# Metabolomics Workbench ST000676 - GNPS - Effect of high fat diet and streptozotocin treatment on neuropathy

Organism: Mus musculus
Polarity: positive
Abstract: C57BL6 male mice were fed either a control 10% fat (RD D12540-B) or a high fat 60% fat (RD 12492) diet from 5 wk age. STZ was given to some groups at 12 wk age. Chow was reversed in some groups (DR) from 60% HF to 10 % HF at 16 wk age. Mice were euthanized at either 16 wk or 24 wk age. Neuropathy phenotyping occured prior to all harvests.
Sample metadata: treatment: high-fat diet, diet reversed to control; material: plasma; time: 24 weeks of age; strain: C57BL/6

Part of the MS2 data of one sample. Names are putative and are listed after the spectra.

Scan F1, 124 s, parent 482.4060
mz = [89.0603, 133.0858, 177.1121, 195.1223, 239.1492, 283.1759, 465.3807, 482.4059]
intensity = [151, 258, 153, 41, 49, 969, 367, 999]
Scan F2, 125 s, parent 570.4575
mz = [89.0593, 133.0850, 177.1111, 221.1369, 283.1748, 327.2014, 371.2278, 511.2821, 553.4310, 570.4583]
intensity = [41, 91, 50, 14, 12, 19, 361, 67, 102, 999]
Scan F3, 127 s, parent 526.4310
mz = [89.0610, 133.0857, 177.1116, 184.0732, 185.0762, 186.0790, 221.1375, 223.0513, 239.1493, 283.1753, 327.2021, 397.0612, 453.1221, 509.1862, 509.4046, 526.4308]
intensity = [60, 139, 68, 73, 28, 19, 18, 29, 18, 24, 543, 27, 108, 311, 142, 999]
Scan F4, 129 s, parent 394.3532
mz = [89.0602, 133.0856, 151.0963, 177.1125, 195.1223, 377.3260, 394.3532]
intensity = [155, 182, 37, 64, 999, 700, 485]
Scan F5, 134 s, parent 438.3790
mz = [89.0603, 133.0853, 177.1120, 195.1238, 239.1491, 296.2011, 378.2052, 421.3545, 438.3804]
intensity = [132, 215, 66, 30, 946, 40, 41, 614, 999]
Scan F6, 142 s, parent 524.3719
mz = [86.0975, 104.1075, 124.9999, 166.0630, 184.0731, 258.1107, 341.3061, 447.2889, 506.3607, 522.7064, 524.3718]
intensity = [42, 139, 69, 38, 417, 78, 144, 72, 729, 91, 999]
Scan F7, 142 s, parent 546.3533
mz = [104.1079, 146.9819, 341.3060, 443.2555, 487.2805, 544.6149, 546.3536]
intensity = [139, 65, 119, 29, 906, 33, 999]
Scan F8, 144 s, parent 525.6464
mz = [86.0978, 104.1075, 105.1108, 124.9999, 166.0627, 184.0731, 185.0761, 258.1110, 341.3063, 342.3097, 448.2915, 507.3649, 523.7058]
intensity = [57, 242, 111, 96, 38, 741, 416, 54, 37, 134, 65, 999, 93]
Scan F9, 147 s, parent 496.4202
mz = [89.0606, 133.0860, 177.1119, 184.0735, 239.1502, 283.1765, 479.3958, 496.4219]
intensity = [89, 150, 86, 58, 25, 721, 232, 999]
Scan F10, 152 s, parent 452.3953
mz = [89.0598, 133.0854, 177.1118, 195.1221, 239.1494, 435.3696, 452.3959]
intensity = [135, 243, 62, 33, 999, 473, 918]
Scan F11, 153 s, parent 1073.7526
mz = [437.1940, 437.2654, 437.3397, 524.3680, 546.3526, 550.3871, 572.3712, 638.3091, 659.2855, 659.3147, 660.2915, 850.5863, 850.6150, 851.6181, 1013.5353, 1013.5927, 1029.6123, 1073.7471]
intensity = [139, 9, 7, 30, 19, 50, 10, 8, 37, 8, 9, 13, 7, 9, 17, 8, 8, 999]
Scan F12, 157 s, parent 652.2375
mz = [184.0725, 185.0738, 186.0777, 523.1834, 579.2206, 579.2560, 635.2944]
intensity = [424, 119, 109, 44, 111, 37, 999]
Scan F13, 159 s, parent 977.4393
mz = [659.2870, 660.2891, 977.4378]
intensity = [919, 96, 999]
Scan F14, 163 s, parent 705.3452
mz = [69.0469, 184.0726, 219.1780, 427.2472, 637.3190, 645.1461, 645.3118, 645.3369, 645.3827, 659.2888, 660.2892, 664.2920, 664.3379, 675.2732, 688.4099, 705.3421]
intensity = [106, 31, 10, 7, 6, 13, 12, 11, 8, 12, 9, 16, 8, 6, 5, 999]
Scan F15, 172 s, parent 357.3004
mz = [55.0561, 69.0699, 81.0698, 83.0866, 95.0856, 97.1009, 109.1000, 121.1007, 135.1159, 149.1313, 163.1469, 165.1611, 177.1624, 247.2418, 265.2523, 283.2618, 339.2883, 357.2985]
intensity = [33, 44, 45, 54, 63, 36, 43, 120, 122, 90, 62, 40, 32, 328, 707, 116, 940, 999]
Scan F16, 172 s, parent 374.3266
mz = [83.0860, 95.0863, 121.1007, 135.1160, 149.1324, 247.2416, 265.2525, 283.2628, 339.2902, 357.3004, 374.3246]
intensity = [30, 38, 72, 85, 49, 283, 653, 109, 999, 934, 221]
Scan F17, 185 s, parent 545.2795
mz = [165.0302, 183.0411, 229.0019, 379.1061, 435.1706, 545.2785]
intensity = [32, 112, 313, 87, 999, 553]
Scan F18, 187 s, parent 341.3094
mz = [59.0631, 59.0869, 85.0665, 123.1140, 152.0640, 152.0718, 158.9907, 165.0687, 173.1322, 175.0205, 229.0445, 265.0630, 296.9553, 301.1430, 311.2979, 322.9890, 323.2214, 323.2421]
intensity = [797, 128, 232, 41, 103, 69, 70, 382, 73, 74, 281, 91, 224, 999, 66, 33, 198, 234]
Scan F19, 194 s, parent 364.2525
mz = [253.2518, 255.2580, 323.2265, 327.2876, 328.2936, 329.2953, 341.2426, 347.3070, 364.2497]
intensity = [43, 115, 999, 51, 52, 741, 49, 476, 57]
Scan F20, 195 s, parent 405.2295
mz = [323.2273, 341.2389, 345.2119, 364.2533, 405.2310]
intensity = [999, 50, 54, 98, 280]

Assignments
F1 (482.4060): C25H56NO7+; most likely C25H52O7 as [M+NH4]+. No structure assigned. Class: Organooxygen compounds. Confidence 0.94.
Peaks:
482.4059 C25H56NO7+ precursor
465.3807 C25H53O7+ (loss of NH3)
283.1759 C12H27O7+
239.1492 C10H23O6+
195.1223 C8H19O5+
Candidates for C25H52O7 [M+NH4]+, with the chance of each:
22% CCCCCCCCCCCCCOCCOCCOCCOCCOCCOCCO
10% CCCCCCCCCCCC(C)OCCOCCOCCOCCOCCOCCO (in silico)
68% something else
F2 (570.4575): C29H64NO9+; most likely C29H60O9 as [M+NH4]+. No structure assigned. Class: Organooxygen compounds. Confidence 0.96.
Peaks:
570.4583 C29H64NO9+ precursor
553.4310 C29H61O9+ (loss of NH3)
371.2278 C16H35O9+
327.2014 C14H31O8+
177.1111 C8H17O4+
133.0850 C6H13O3+
89.0593 C4H9O2+
Candidates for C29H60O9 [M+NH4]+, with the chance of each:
23% CCCCCCCCCCCC(C)OCCOCCOCCOCCOCCOCCOCCOCCO
6% CCCCCCCCCCCCCOCCOCCOCCOCCOCCOCCOCCOCCO
3% CCCCCCC(CCCCCC)OCCOCCOCCOCCOCCOCCOCCOCCO (in silico)
68% something else
F3 (526.4310): C27H60NO8+; most likely C27H56O8 as [M+NH4]+. No structure assigned. Class: Organooxygen compounds. Confidence 0.90.
Peaks:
526.4308 C27H60NO8+ precursor
509.4046 C27H57O8+ (loss of NH3)
327.2021 C14H31O8+
283.1753 C12H27O7+
184.0732 C9H12O4+•
F4 (394.3532): C21H48NO5+; most likely C21H44O5 as [M+NH4]+. No structure assigned. Class: Organooxygen compounds. Confidence 0.95.
Peaks:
394.3532 C21H48NO5+ precursor
377.3260 C21H45O5+ (loss of NH3)
195.1223 C8H19O5+
Candidates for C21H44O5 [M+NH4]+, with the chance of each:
26% 2-[2-[2-(2-tridecoxyethoxy)ethoxy]ethoxy]ethanol, CCCCCCCCCCCCCOCCOCCOCCOCCO
3% 2-[2-[2-[2-(11-methyldodecoxy)ethoxy]ethoxy]ethoxy]ethanol, CC(C)CCCCCCCCCCOCCOCCOCCOCCO
71% something else
F5 (438.3790): C23H52NO6+; most likely C23H48O6 as [M+NH4]+. No structure assigned. Class: Organooxygen compounds. Confidence 0.98.
Peaks:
438.3804 C23H52NO6+ precursor
421.3545 C23H49O6+ (loss of NH3)
239.1491 C10H23O6+
Candidates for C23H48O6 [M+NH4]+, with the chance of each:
20% 2-[2-[2-[2-(2-tridecoxyethoxy)ethoxy]ethoxy]ethoxy]ethanol, CCCCCCCCCCCCCOCCOCCOCCOCCOCCO
8% CCCCCCCCCCCC(C)OCCOCCOCCOCCOCCO (in silico)
3% CC(C)CC(C)CCCC(C)CCOCCOCCOCCOCCOCCO
69% something else
F6 (524.3719): LPC 18:0, C26H54NO7P, [M+H]+; lysophosphatidylcholine by its class-specific fragments.
Peaks:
524.3718 C26H55NO7P+ precursor
506.3607 C26H53NO6P+ (loss of H2O)
447.2889 C23H44O6P+ (loss of C3H11NO)
341.3061 C21H41O3+
184.0731 C5H15NO4P+
166.0630 C5H13NO3P+
124.9999 C2H6O4P+
104.1075 C5H14NO+
86.0975 C5H12N+
F7 (546.3533): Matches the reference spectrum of LPC 18:0: C26H54NO7P, ion [M+Na]+. Belongs to lysophosphatidylcholine.
Peaks:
546.3536 C26H54NNaO7P+ precursor
487.2805 C23H45NaO7P+ (loss of C3H9N)
443.2555 C21H41NaO6P+
341.3060 C21H41O3+
146.9819 C2H5NaO4P+
104.1079 C5H14NO+
F8 (525.6464): Not annotated.
F9 (496.4202): C26H58NO7+; most likely C26H54O7 as [M+NH4]+. No structure assigned. Class: Organooxygen compounds.
Peaks:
496.4219 C26H58NO7+ precursor
479.3958 C26H55O7+ (loss of NH3)
283.1765 C12H27O7+
Candidates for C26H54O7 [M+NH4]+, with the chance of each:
30% 3,6,9,12,15,18-Hexaoxadotriacontan-1-ol, CCCCCCCCCCCCCCOCCOCCOCCOCCOCCOCCO
7% CCCCCCCCCCCCC(C)OCCOCCOCCOCCOCCOCCO (in silico)
63% something else
F10 (452.3953): C24H54NO6+; most likely C24H50O6 as [M+NH4]+. No structure assigned. Class: Organooxygen compounds.
Peaks:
452.3959 C24H54NO6+ precursor
435.3696 C24H51O6+ (loss of NH3)
239.1494 C10H23O6+
Candidates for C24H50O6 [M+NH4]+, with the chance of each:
43% CCCCCCCCCCCCCCOCCOCCOCCOCCOCCO
5% CCCCCCCCCCCCC(C)OCCOCCOCCOCCOCCO (in silico)
52% something else
F11 (1073.7526): No annotation.
F12 (652.2375): Not annotated.
F13 (977.4393): Unassigned.
F14 (705.3452): Unknown.
F15 (357.3004): [M+H]+ of MG 18:1, C21H40O4; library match, given at the level the spectrum supports. Double-bond position and branching are not determined. (monoacylglycerol) May be an in-source fragment of F16.
Peaks:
357.2985 C21H41O4+ precursor
339.2883 C21H39O3+ (loss of H2O)
283.2618 C18H35O2+ (loss of C3H6O2)
265.2523 C18H33O+ (loss of C3H8O3)
247.2418 C18H31+
149.1313 C11H17+
135.1159 C10H15+
121.1007 C9H13+
109.1000 C8H13+
97.1009 C7H13+
95.0856 C7H11+
83.0866 C6H11+
81.0698 C6H9+
F16 (374.3266): Lipid MG 18:1 (C21H40O4, [M+NH4]+); chains and positions are not fixed. Confidence 0.91.
Peaks:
374.3246 C21H44NO4+ precursor
357.3004 C21H41O4+ (loss of NH3)
339.2902 C21H39O3+ (loss of H2O + NH3)
283.2628 C18H35O2+ (loss of C3H9NO2)
265.2525 C18H33O+
247.2416 C18H31+
149.1324 C11H17+
135.1160 C10H15+
121.1007 C9H13+
F17 (545.2795): No confident match or formula.
F18 (341.3094): No annotation.
F19 (364.2525): Not annotated.
F20 (405.2295): No annotation.
